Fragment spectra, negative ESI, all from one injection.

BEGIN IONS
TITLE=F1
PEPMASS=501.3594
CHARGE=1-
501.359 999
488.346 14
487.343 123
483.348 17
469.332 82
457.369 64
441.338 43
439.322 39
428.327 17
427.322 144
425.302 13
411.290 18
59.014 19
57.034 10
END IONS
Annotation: Ion formula C31H49O5-; adduct and structure open. Energy setting: 27.5.
Peaks: 57.034 C3H5O-; 59.014 C2H3O2-; 427.322 C28H43O3- (loss of C3H6O2); 439.322 C29H43O3- (loss of C2H6O2); 441.338 C29H45O3- (loss of C2H4O2); 457.369 C30H49O3- (loss of CO2); 469.332 C30H45O4- (loss of CH4O); 483.348 C31H47O4- (loss of H2O); 487.343 C30H47O5- (loss of CH2); 501.359 C31H49O5- (precursor)

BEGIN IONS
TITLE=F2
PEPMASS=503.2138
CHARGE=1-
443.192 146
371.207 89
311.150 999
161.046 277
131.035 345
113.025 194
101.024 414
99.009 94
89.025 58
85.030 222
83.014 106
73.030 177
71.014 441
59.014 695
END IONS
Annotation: Ion formula C23H35O12-; adduct and structure open. Energy setting: 27.5.
Peaks: 59.014 C2H3O2-; 71.014 C3H3O2-; 73.030 C3H5O2-; 83.014 C4H3O2-; 85.030 C4H5O2-; 89.025 C3H5O3-; 99.009 C4H3O3-; 101.024 C4H5O3-; 113.025 C5H5O3-; 131.035 C5H7O4-; 161.046 C6H9O5-; 311.150 C16H23O6-; 371.207 C19H31O7-; 443.192 C21H31O10- (loss of C2H4O2)

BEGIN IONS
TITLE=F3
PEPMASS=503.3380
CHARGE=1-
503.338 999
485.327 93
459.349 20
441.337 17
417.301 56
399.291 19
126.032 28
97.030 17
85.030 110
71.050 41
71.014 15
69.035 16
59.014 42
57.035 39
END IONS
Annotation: Ion formula C30H47O6-; adduct and structure open. Energy setting: 27.5.
Peaks: 57.035 C3H5O-; 59.014 C2H3O2-; 69.035 C4H5O-; 71.014 C3H3O2-; 71.050 C4H7O-; 85.030 C4H5O2-; 97.030 C5H5O2-; 126.032 C6H6O3-•; 399.291 C26H39O3-; 417.301 C26H41O4- (loss of C4H6O2); 441.337 C29H45O3- (loss of CH2O3); 459.349 C29H47O4- (loss of CO2); 485.327 C30H45O5- (loss of H2O); 503.338 C30H47O6- (precursor)

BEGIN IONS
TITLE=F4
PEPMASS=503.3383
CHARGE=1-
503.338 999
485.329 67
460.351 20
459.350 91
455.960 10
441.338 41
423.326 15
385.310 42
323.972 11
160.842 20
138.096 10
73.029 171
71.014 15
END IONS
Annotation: Ion formula C30H47O6-; adduct and structure open. Energy setting: 27.5.
Peaks: 71.014 C3H3O2-; 73.029 C3H5O2-; 423.326 C29H43O2- (loss of CH4O4); 441.338 C29H45O3- (loss of CH2O3); 485.329 C30H45O5- (loss of H2O); 503.338 C30H47O6- (precursor)

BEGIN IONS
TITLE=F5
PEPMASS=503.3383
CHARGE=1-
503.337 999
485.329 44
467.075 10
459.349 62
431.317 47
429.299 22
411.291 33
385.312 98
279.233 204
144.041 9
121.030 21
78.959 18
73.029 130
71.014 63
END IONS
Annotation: Ion formula C30H47O6-; adduct and structure open. Energy setting: 27.5.
Peaks: 71.014 C3H3O2-; 73.029 C3H5O2-; 121.030 C7H5O2-; 279.233 C18H31O2-; 385.312 C26H41O2-; 411.291 C27H39O3- (loss of C3H8O3); 431.317 C27H43O4- (loss of C3H4O2); 459.349 C29H47O4- (loss of CO2); 485.329 C30H45O5- (loss of H2O); 503.337 C30H47O6- (precursor)

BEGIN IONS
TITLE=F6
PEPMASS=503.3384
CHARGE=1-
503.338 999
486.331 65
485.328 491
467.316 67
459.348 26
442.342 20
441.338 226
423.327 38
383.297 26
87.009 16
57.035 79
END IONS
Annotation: Ion formula C30H47O6-; adduct and structure open. Likely class: Prenol lipids. Energy setting: 27.5.
Peaks: 57.035 C3H5O-; 383.297 C26H39O2-; 423.327 C29H43O2- (loss of CH4O4); 441.338 C29H45O3- (loss of CH2O3); 459.348 C29H47O4- (loss of CO2); 467.316 C30H43O4- (loss of 2 H2O); 485.328 C30H45O5- (loss of H2O); 503.338 C30H47O6- (precursor)

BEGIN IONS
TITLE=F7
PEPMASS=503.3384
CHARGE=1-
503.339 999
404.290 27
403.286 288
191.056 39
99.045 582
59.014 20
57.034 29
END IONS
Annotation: Ion formula C30H47O6-; adduct and structure open. Energy setting: 27.5.
Peaks: 57.034 C3H5O-; 99.045 C5H7O2-; 191.056 C7H11O6-; 403.286 C25H39O4-; 503.339 C30H47O6- (precursor)

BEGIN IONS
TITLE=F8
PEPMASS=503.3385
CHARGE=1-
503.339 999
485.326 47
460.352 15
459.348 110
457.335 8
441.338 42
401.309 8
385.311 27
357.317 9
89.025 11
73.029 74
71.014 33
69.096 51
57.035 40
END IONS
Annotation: Ion formula C30H47O6-; adduct and structure open. Energy setting: 27.5.
Peaks: 57.035 C3H5O-; 71.014 C3H3O2-; 73.029 C3H5O2-; 89.025 C3H5O3-; 357.317 C25H41O-; 385.311 C26H41O2-; 441.338 C29H45O3- (loss of CH2O3); 459.348 C29H47O4- (loss of CO2); 503.339 C30H47O6- (precursor)

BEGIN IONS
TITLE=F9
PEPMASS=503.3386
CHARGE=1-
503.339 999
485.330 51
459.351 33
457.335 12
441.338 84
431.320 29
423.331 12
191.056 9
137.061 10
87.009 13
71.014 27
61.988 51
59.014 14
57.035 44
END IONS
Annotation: Ion formula C30H47O6-; adduct and structure open. Energy setting: 27.5.
Peaks: 57.035 C3H5O-; 59.014 C2H3O2-; 71.014 C3H3O2-; 87.009 C3H3O3-; 137.061 C8H9O2-; 191.056 C7H11O6-; 441.338 C29H45O3- (loss of CH2O3); 503.339 C30H47O6- (precursor)

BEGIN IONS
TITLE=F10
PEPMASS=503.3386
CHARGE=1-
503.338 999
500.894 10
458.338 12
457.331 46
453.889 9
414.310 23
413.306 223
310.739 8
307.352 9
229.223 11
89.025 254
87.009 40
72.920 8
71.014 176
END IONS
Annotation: Ion formula C30H47O6-; adduct and structure open. Energy setting: 27.5.
Peaks: 71.014 C3H3O2-; 87.009 C3H3O3-; 89.025 C3H5O3-; 413.306 C27H41O3- (loss of C3H6O3); 503.338 C30H47O6- (precursor)

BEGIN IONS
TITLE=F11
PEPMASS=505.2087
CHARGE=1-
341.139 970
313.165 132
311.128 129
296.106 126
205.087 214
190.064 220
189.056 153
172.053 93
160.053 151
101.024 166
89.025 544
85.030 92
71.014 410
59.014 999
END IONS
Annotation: Likely formula C26H34O10 ([M-H]-, ion C26H33O10-). Energy setting: 27.5.
Peaks: 59.014 C2H3O2-; 71.014 C3H3O2-; 85.030 C4H5O2-; 89.025 C3H5O3-; 101.024 C4H5O3-; 160.053 C10H8O2-•; 189.056 C11H9O3-; 190.064 C11H10O3-•; 205.087 C12H13O3-; 296.106 C18H16O4-•; 341.139 C20H21O5-

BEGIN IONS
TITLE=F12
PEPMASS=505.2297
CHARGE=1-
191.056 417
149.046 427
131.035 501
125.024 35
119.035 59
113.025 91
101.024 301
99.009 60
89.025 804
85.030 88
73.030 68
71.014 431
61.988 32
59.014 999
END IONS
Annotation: Ion formula C23H37O12-; adduct and structure open. Energy setting: 27.5.
Peaks: 59.014 C2H3O2-; 71.014 C3H3O2-; 73.030 C3H5O2-; 85.030 C4H5O2-; 89.025 C3H5O3-; 99.009 C4H3O3-; 101.024 C4H5O3-; 113.025 C5H5O3-; 119.035 C4H7O4-; 131.035 C5H7O4-; 149.046 C5H9O5-; 191.056 C7H11O6-

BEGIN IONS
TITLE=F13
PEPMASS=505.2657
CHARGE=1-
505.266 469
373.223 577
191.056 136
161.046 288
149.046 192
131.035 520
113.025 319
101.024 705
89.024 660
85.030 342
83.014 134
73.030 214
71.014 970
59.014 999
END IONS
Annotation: Ion formula C24H41O11-; adduct and structure open. Energy setting: 27.5.
Peaks: 59.014 C2H3O2-; 71.014 C3H3O2-; 73.030 C3H5O2-; 83.014 C4H3O2-; 85.030 C4H5O2-; 89.024 C3H5O3-; 101.024 C4H5O3-; 113.025 C5H5O3-; 131.035 C5H7O4-; 149.046 C5H9O5-; 161.046 C6H9O5-; 191.056 C7H11O6-; 373.223 C19H33O7-; 505.266 C24H41O11- (precursor)

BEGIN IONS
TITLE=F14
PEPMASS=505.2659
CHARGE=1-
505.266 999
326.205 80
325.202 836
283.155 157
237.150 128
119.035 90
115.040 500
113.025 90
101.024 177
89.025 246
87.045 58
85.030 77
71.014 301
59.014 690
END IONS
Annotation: Ion formula C24H41O11-; adduct and structure open. Energy setting: 27.5.
Peaks: 59.014 C2H3O2-; 71.014 C3H3O2-; 85.030 C4H5O2-; 87.045 C4H7O2-; 89.025 C3H5O3-; 101.024 C4H5O3-; 113.025 C5H5O3-; 115.040 C5H7O3-; 119.035 C4H7O4-; 237.150 C14H21O3-; 283.155 C15H23O5-; 325.202 C18H29O5-; 505.266 C24H41O11- (precursor)

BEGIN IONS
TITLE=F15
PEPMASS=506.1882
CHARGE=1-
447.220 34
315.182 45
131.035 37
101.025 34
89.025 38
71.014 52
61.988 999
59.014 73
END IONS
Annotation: Level 4: C21H32NO13-. Energy setting: 27.5.
Peaks: 59.014 C2H3O2-; 71.014 C3H3O2-; 315.182 C16H27O6-

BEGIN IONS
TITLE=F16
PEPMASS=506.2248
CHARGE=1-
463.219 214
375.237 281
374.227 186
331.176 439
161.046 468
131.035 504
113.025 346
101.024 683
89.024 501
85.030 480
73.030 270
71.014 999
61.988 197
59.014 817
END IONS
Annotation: Ion formula probably C22H36NO12-. Energy setting: 27.5.
Peaks: 59.014 C2H3O2-; 71.014 C3H3O2-; 73.030 C3H5O2-; 85.030 C4H5O2-; 89.024 C3H5O3-; 101.024 C4H5O3-; 113.025 C5H5O3-; 131.035 C5H7O4-; 161.046 C6H9O5-; 331.176 C16H27O7-; 463.219 C21H35O11- (loss of HNCO)

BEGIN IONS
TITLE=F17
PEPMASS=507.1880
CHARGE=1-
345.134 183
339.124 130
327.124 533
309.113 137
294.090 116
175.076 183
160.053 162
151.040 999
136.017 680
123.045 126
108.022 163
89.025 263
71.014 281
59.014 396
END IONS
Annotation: Likely formula C25H32O11 ([M-H]-, ion C25H31O11-). Energy setting: 27.5.
Ranked candidates for C25H32O11 [M-H]-: COc1cc(C(O)C2COC(c3ccc(O)c(OC)c3)C2COC2OCC(O)C(O)C2O)ccc1O (in silico), p=0.07; COc1cc(C2OCC(C(OC3OCC(O)C(O)C3O)c3ccc(O)c(OC)c3)C2CO)ccc1O (in silico), p=0.06; COc1cc(C2OC(c3ccc(O)c(OC)c3)C(COC3OCC(O)C(O)C3O)C2CO)ccc1O (in silico), p=0.03; other, p=0.84
Peaks: 59.014 C2H3O2-; 71.014 C3H3O2-; 89.025 C3H5O3-; 108.022 C6H4O2-•; 123.045 C7H7O2-; 136.017 C7H4O3-•; 151.040 C8H7O3-; 160.053 C10H8O2-•; 175.076 C11H11O2-; 294.090 C18H14O4-•; 309.113 C19H17O4-; 327.124 C19H19O5-; 339.124 C20H19O5-; 345.134 C19H21O6-

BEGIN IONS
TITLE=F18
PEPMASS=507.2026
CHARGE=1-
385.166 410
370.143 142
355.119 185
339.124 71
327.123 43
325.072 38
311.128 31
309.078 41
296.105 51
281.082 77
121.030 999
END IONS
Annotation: Ion formula C29H31O8-; adduct and structure open. Energy setting: 27.5.
Peaks: 121.030 C7H5O2-; 281.082 C17H13O4-; 309.078 C18H13O5-; 339.124 C20H19O5-; 355.119 C20H19O6-; 370.143 C21H22O6-•; 385.166 C22H25O6-

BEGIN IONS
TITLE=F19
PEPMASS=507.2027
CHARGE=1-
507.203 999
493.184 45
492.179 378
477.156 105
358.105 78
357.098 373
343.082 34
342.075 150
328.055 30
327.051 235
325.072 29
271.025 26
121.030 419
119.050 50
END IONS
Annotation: Likely formula C29H32O8 ([M-H]-, ion C29H31O8-). Energy setting: 27.5.
Peaks: 119.050 C8H7O-; 121.030 C7H5O2-; 325.072 C18H13O6-; 327.051 C17H11O7-; 342.075 C18H14O7-•; 343.082 C18H15O7-; 357.098 C19H17O7-; 477.156 C27H25O8- (loss of C2H6); 492.179 C28H28O8-•; 507.203 C29H31O8- (precursor)

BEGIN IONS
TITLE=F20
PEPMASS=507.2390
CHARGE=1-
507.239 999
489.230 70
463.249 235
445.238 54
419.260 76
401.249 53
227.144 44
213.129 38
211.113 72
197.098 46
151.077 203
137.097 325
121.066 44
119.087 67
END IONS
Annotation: Ion formula C30H35O7-; adduct and structure open. Energy setting: 27.5.
Peaks: 119.087 C9H11-; 121.066 C8H9O-; 137.097 C9H13O-; 151.077 C9H11O2-; 197.098 C14H13O-; 211.113 C15H15O-; 213.129 C15H17O-; 227.144 C16H19O-; 401.249 C28H33O2-; 419.260 C28H35O3- (loss of C2O4); 445.238 C29H33O4- (loss of CH2O3); 463.249 C29H35O5- (loss of CO2); 489.230 C30H33O6- (loss of H2O); 507.239 C30H35O7- (precursor)

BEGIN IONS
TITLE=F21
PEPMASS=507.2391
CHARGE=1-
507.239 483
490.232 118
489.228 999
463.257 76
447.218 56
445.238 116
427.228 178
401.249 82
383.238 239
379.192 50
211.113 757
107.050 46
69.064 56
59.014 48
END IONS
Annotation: Ion formula probably C30H35O7-. Energy setting: 27.5.
Peaks: 59.014 C2H3O2-; 107.050 C7H7O-; 211.113 C15H15O-; 379.192 C24H27O4-; 383.238 C28H31O-; 401.249 C28H33O2-; 427.228 C29H31O3- (loss of CH4O4); 445.238 C29H33O4- (loss of CH2O3); 447.218 C28H31O5- (loss of C2H4O2); 489.228 C30H33O6- (loss of H2O); 507.239 C30H35O7- (precursor)

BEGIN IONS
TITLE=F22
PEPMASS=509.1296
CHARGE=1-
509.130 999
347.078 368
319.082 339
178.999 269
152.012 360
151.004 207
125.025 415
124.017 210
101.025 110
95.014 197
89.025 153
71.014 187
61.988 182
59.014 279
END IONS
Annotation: Ion formula C23H25O13-; adduct and structure open. Likely class: Flavonoids. Energy setting: 27.5.
Peaks: 59.014 C2H3O2-; 71.014 C3H3O2-; 89.025 C3H5O3-; 95.014 C5H3O2-; 101.025 C4H5O3-; 124.017 C6H4O3-•; 125.025 C6H5O3-; 152.012 C7H4O4-•; 319.082 C16H15O7-; 347.078 C17H15O8-; 509.130 C23H25O13- (precursor)

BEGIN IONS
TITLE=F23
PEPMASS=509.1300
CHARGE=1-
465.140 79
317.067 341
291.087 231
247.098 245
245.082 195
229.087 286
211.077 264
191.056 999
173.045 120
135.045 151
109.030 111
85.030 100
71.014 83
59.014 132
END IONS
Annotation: Likely formula C23H26O13 ([M-H]-, ion C23H25O13-). Energy setting: 27.5.
Peaks: 59.014 C2H3O2-; 71.014 C3H3O2-; 85.030 C4H5O2-; 109.030 C6H5O2-; 135.045 C8H7O2-; 173.045 C7H9O5-; 191.056 C7H11O6-; 211.077 C14H11O2-; 229.087 C14H13O3-; 245.082 C14H13O4-; 247.098 C14H15O4-; 291.087 C15H15O6-; 317.067 C16H13O7-; 465.140 C22H25O11- (loss of CO2)

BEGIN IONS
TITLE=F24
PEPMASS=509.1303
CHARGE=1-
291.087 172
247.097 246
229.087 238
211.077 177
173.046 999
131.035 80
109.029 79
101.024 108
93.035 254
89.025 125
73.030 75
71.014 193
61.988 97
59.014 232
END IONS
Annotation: Likely formula C23H26O13 ([M-H]-, ion C23H25O13-). Energy setting: 27.5.
Peaks: 59.014 C2H3O2-; 71.014 C3H3O2-; 73.030 C3H5O2-; 89.025 C3H5O3-; 93.035 C6H5O-; 101.024 C4H5O3-; 109.029 C6H5O2-; 131.035 C5H7O4-; 173.046 C7H9O5-; 211.077 C14H11O2-; 229.087 C14H13O3-; 247.097 C14H15O4-; 291.087 C15H15O6-

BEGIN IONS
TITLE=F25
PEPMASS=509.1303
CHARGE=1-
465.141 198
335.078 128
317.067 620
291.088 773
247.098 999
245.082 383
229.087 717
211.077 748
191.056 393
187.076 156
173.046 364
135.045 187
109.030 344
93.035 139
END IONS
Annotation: Likely formula C23H26O13 ([M-H]-, ion C23H25O13-). Energy setting: 27.5.
Peaks: 93.035 C6H5O-; 109.030 C6H5O2-; 135.045 C8H7O2-; 173.046 C7H9O5-; 187.076 C12H11O2-; 191.056 C7H11O6-; 211.077 C14H11O2-; 229.087 C14H13O3-; 245.082 C14H13O4-; 247.098 C14H15O4-; 291.088 C15H15O6-; 317.067 C16H13O7-; 335.078 C16H15O8-; 465.141 C22H25O11- (loss of CO2)

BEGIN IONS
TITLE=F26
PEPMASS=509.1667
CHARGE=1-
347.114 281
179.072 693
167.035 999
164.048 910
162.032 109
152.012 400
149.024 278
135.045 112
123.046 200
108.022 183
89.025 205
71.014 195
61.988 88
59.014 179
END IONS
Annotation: Likely formula C24H30O12 ([M-H]-, ion C24H29O12-). Energy setting: 27.5.
Peaks: 59.014 C2H3O2-; 71.014 C3H3O2-; 89.025 C3H5O3-; 108.022 C6H4O2-•; 123.046 C7H7O2-; 135.045 C8H7O2-; 149.024 C8H5O3-; 152.012 C7H4O4-•; 162.032 C9H6O3-•; 164.048 C9H8O3-•; 167.035 C8H7O4-; 179.072 C10H11O3-; 347.114 C18H19O7-

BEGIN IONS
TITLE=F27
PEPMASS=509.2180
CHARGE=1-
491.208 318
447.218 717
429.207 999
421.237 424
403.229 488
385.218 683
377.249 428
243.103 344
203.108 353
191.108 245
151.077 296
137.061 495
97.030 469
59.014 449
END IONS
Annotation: Ion formula C29H33O8-; adduct and structure open. Energy setting: 27.5.
Peaks: 59.014 C2H3O2-; 97.030 C5H5O2-; 137.061 C8H9O2-; 151.077 C9H11O2-; 191.108 C12H15O2-; 203.108 C13H15O2-; 243.103 C15H15O3-; 377.249 C26H33O2-; 385.218 C27H29O2-; 403.229 C27H31O3-; 429.207 C28H29O4- (loss of CH4O4); 447.218 C28H31O5- (loss of CH2O3); 491.208 C29H31O7- (loss of H2O)

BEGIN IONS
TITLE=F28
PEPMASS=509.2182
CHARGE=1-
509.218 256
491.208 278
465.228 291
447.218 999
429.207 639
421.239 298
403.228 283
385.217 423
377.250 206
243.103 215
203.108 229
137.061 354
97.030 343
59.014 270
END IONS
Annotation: Ion formula C29H33O8-; adduct and structure open. Energy setting: 27.5.
Peaks: 59.014 C2H3O2-; 97.030 C5H5O2-; 137.061 C8H9O2-; 203.108 C13H15O2-; 243.103 C15H15O3-; 377.250 C26H33O2-; 385.217 C27H29O2-; 403.228 C27H31O3-; 421.239 C27H33O4- (loss of C2O4); 429.207 C28H29O4- (loss of CH4O4); 447.218 C28H31O5- (loss of CH2O3); 465.228 C28H33O6- (loss of CO2); 491.208 C29H31O7- (loss of H2O); 509.218 C29H33O8- (precursor)

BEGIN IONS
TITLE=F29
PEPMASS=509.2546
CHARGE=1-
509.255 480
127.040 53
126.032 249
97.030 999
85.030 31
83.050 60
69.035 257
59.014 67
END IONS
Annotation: Ion formula probably C30H37O7-. Energy setting: 27.5.
Peaks: 59.014 C2H3O2-; 69.035 C4H5O-; 83.050 C5H7O-; 97.030 C5H5O2-; 126.032 C6H6O3-•; 127.040 C6H7O3-; 509.255 C30H37O7- (precursor)

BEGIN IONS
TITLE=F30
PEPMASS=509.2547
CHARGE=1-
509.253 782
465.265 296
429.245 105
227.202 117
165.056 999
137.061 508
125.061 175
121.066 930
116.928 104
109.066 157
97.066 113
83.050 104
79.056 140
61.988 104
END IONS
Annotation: The ion is best explained as C30H37O7-. Energy setting: 27.5.
Peaks: 79.056 C6H7-; 83.050 C5H7O-; 97.066 C6H9O-; 109.066 C7H9O-; 121.066 C8H9O-; 125.061 C7H9O2-; 137.061 C8H9O2-; 165.056 C9H9O3-; 227.202 C14H27O2-; 429.245 C29H33O3- (loss of CH4O4); 465.265 C29H37O5- (loss of CO2); 509.253 C30H37O7- (precursor)

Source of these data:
Source given for the study: Schisandra chinensis
Instrument: Q Exactive
Data set: Reference metabolome of Schisandra chinensis, several tissues, redundant spectra removed
